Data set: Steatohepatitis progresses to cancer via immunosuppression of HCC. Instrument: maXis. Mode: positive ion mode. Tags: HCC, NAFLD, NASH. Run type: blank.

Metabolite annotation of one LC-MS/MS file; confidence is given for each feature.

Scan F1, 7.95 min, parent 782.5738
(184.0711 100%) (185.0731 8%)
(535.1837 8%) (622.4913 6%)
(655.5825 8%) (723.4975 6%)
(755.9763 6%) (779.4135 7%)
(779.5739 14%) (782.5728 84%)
Ion formula C42H82NNaO8P+; adduct and structure open. Class: Glycerophospholipids. This ion alone may not settle the call. (p = 0.96).
Peak assignments: 782.5728: precursor; 723.4975: C39H73NaO8P+ (C3H9N lost)

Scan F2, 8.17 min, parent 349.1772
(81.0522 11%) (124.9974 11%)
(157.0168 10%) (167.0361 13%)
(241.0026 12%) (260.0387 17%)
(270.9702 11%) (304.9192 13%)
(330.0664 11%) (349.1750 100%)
Unknown.

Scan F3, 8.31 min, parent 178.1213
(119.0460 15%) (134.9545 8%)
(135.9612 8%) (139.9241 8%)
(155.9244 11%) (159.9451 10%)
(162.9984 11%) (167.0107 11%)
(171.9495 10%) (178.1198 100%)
No annotation.

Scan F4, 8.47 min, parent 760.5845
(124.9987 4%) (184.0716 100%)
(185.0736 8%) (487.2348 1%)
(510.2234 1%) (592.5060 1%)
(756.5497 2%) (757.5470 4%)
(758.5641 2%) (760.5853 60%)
[M+H]+ of PC 34:1, C42H82NO8P (rule-based lipid annotation).
Peak assignments: 760.5853: precursor; 184.0716: C5H15NO4P+; 124.9987: C2H6O4P+

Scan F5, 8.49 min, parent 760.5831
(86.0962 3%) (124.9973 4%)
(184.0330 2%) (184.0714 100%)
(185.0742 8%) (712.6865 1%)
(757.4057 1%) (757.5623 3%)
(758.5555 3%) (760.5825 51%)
Lipid: PC 34:1 (C42H82NO8P, [M+H]+).
Peak assignments: 760.5825: precursor; 184.0714: C5H15NO4P+

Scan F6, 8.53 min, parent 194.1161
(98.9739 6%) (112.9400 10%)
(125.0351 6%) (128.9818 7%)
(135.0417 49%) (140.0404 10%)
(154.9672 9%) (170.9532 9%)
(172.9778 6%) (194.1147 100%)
No confident match or formula.

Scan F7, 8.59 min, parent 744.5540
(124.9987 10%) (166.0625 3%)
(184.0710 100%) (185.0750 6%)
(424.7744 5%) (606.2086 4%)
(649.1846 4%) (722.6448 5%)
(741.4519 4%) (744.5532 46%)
Ion formula C41H79NO8P+; adduct and structure open. (p = 0.96).
Peak assignments: 744.5532: precursor; 124.9987: C2H6O4P+

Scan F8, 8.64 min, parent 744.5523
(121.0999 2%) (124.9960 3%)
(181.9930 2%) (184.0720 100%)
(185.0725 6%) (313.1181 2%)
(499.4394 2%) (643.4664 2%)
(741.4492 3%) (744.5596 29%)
Ion formula C41H79NO8P+; adduct and structure open. Class: Glycerophospholipids. (p = 1.00).
Peak assignments: 184.0720: C5H15NO4P+

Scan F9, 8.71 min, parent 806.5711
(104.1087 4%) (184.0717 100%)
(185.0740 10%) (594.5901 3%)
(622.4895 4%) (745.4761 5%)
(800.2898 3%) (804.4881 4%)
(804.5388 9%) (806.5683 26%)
Level 3: PC 38:6 | C46H80NO8P | [M+H]+. Only the total of carbons and double bonds is known.
Peak assignments: 806.5683: precursor; 184.0717: C5H15NO4P+

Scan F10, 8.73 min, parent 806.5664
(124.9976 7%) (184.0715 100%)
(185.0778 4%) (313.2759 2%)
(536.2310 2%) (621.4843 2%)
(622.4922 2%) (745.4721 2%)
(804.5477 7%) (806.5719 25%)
Level 3: PC 38:6 | C46H80NO8P | [M+H]+.
Peak assignments: 806.5719: precursor; 184.0715: C5H15NO4P+

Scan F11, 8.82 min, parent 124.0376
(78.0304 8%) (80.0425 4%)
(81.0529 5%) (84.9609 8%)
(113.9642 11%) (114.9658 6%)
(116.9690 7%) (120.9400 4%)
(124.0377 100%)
Not annotated.

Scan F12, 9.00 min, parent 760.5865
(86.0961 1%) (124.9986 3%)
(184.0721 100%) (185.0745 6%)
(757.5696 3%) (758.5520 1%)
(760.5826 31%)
Level 3: PC 34:1 | C42H82NO8P | [M+H]+.
Peak assignments: 760.5826: precursor; 184.0721: C5H15NO4P+

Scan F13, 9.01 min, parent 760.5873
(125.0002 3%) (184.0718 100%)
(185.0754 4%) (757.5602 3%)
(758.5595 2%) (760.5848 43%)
Fragments are those of a phosphatidylcholine. Mass fits PC 34:1, C42H82NO8P, as [M+H]+. Sum composition; the individual chains are not resolved.
Peak assignments: 760.5848: precursor; 184.0718: C5H15NO4P+

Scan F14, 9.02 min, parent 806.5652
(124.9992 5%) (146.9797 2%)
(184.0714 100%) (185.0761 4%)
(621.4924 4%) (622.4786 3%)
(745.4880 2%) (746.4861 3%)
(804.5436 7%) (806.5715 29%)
Ion C46H81NO8P+, likely [M+H]+ of C46H80NO8P; structure open. (p = 0.91).
Peak assignments: 806.5715: precursor; 184.0714: C5H15NO4P+; 124.9992: C2H6O4P+

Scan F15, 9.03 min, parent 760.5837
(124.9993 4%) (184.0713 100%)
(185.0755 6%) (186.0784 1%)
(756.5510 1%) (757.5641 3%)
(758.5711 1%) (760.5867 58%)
Fragments are those of a phosphatidylcholine. Mass fits PC 34:1, C42H82NO8P, as [M+H]+.
Peak assignments: 760.5867: precursor; 184.0713: C5H15NO4P+; 124.9993: C2H6O4P+

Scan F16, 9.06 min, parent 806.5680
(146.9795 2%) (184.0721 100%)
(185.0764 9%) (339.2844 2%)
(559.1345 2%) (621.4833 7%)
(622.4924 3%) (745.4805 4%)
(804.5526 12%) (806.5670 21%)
Ion C46H81NO8P+, likely [M+H]+ of C46H80NO8P; structure open. Class: Glycerophospholipids. (p = 0.90).
Peak assignments: 806.5670: precursor; 184.0721: C5H15NO4P+

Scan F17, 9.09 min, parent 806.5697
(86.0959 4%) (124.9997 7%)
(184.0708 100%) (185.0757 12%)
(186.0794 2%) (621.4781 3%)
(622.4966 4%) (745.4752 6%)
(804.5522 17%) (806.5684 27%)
[M+H]+ of PC 38:6, C46H80NO8P (rule-based lipid annotation).
Peak assignments: 806.5684: precursor; 124.9997: C2H6O4P+; 86.0959: C5H12N+

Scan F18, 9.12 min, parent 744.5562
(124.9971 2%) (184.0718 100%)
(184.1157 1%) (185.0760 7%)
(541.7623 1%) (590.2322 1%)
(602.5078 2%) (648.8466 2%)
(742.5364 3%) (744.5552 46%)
Ion formula C41H79NO8P+; adduct and structure open. Class: Glycerophospholipids. (p = 1.00).
Peak assignments: 744.5552: precursor; 184.0718: C5H15NO4P+

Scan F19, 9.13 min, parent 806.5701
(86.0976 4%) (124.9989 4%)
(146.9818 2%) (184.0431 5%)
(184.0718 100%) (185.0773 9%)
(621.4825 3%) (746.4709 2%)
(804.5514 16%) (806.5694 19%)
Ion C46H81NO8P+, likely [M+H]+ of C46H80NO8P; structure open. Class: Glycerophospholipids. (p = 0.91).
Peak assignments: 806.5694: precursor; 184.0718: C5H15NO4P+; 124.9989: C2H6O4P+

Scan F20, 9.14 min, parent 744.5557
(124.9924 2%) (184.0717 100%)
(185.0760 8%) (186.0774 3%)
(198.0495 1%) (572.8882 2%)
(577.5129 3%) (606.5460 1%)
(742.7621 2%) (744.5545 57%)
Ion formula C41H79NO8P+; adduct and structure open. Class: Glycerophospholipids. (p = 1.00).
Peak assignments: 744.5545: precursor; 184.0717: C5H15NO4P+

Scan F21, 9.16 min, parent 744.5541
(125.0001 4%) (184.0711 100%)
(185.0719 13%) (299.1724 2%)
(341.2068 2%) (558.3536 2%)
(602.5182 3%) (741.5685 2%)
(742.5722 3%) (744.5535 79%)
Ion formula C41H79NO8P+; adduct and structure open. (p = 1.00).
Peak assignments: 744.5535: precursor; 125.0001: C2H6O4P+

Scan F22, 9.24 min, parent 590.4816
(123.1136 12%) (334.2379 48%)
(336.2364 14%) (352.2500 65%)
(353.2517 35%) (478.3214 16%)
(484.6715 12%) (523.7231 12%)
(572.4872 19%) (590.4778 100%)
Unknown.

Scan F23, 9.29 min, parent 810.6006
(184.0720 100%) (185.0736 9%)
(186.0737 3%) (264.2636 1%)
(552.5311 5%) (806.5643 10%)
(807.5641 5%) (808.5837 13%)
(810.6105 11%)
phosphatidylcholine; PC 38:4; C46H84NO8P; [M+H]+.
Peak assignments: 184.0720: C5H15NO4P+

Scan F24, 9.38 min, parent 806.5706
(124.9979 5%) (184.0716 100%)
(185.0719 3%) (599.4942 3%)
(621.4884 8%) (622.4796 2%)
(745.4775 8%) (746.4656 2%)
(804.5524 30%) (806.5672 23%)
[M+H]+ of PC 38:6, C46H80NO8P (rule-based lipid annotation).
Peak assignments: 806.5672: precursor; 184.0716: C5H15NO4P+

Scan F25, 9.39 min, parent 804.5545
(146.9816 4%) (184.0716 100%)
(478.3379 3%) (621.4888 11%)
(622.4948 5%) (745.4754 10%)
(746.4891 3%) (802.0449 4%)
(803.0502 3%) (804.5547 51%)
Lipid PC 38:7 (C46H78NO8P, [M+H]+); chains and positions are not fixed. (p = 0.90).
Peak assignments: 804.5547: precursor; 745.4754: C43H70O8P+ (C3H9N lost); 184.0716: C5H15NO4P+

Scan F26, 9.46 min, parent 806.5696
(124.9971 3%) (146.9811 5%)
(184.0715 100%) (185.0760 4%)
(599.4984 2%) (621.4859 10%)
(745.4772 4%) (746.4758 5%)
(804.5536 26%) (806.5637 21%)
Ion C46H81NO8P+, likely [M+H]+ of C46H80NO8P; structure open. Class: Glycerophospholipids. (p = 0.93).
Peak assignments: 806.5637: precursor; 184.0715: C5H15NO4P+

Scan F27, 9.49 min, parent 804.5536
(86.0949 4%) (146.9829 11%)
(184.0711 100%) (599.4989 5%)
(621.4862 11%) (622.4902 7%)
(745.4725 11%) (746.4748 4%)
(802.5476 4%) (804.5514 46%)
Lipid PC 38:7 (C46H78NO8P, [M+H]+); chains and positions are not fixed. (p = 0.92).
Peak assignments: 745.4725: C43H70O8P+ (C3H9N lost); 622.4902: C37H69NO4P+; 184.0711: C5H15NO4P+; 146.9829: C4H4O4P+; 86.0949: C5H12N+

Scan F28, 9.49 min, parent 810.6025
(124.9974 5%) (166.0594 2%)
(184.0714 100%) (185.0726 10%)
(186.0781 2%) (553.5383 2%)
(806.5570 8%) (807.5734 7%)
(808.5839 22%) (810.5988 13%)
phosphatidylcholine; PC 38:4; C46H84NO8P; [M+H]+.
Peak assignments: 810.5988: precursor; 184.0714: C5H15NO4P+

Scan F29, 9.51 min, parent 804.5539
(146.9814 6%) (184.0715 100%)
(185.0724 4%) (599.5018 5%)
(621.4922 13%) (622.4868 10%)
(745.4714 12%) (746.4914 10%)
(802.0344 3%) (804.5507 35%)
Lipid PC 38:7 (C46H78NO8P, [M+H]+); chains and positions are not fixed. (p = 0.91).
Peak assignments: 804.5507: precursor; 745.4714: C43H70O8P+ (C3H9N lost); 621.4922: C41H65O4+; 599.5018: C39H67O4+; 184.0715: C5H15NO4P+

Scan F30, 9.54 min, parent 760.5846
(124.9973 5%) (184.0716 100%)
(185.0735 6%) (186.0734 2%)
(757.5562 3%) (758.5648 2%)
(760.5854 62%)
[M+H]+ of PC 34:1, C42H82NO8P (rule-based lipid annotation).
Peak assignments: 760.5854: precursor; 184.0716: C5H15NO4P+

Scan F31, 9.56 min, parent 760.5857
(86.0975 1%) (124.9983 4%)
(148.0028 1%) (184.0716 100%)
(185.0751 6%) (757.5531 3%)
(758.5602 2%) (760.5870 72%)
Lipid: PC 34:1 (C42H82NO8P, [M+H]+). Only the total of carbons and double bonds is known.
Peak assignments: 760.5870: precursor; 184.0716: C5H15NO4P+

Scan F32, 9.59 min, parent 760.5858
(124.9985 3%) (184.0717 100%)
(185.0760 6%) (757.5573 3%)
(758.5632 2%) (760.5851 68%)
Level 3: PC 34:1 | C42H82NO8P | [M+H]+.
Peak assignments: 760.5851: precursor; 184.0717: C5H15NO4P+

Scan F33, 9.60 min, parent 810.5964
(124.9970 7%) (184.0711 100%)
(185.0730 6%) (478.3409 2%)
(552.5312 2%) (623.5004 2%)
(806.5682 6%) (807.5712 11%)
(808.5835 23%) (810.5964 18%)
phosphatidylcholine; PC 38:4; C46H84NO8P; [M+H]+.
Peak assignments: 810.5964: precursor; 184.0711: C5H15NO4P+

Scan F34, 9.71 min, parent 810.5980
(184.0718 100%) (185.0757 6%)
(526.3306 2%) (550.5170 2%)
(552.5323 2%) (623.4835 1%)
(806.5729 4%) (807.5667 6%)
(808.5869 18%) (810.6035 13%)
[M+H]+ of PC 38:4, C46H84NO8P (rule-based lipid annotation).
Peak assignments: 810.6035: precursor; 184.0718: C5H15NO4P+

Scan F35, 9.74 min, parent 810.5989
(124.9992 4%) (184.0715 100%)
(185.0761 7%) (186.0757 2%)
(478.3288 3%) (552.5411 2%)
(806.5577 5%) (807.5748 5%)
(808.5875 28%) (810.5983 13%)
Level 3: PC 38:4 | C46H84NO8P | [M+H]+.
Peak assignments: 810.5983: precursor; 184.0715: C5H15NO4P+

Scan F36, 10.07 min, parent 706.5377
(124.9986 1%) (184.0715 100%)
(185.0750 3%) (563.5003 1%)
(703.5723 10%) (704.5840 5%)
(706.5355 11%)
Lipid: PC 30:0 (C38H76NO8P, [M+H]+).
Peak assignments: 706.5355: precursor; 184.0715: C5H15NO4P+

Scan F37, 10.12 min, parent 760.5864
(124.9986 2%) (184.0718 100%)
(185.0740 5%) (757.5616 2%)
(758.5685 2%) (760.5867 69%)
PC 34:1, C42H82NO8P, [M+H]+; phosphatidylcholine by its class-specific fragments.
Peak assignments: 760.5867: precursor; 184.0718: C5H15NO4P+

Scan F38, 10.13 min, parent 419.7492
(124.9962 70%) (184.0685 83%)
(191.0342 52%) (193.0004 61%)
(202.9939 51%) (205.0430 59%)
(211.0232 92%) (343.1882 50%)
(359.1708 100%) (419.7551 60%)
Unknown.
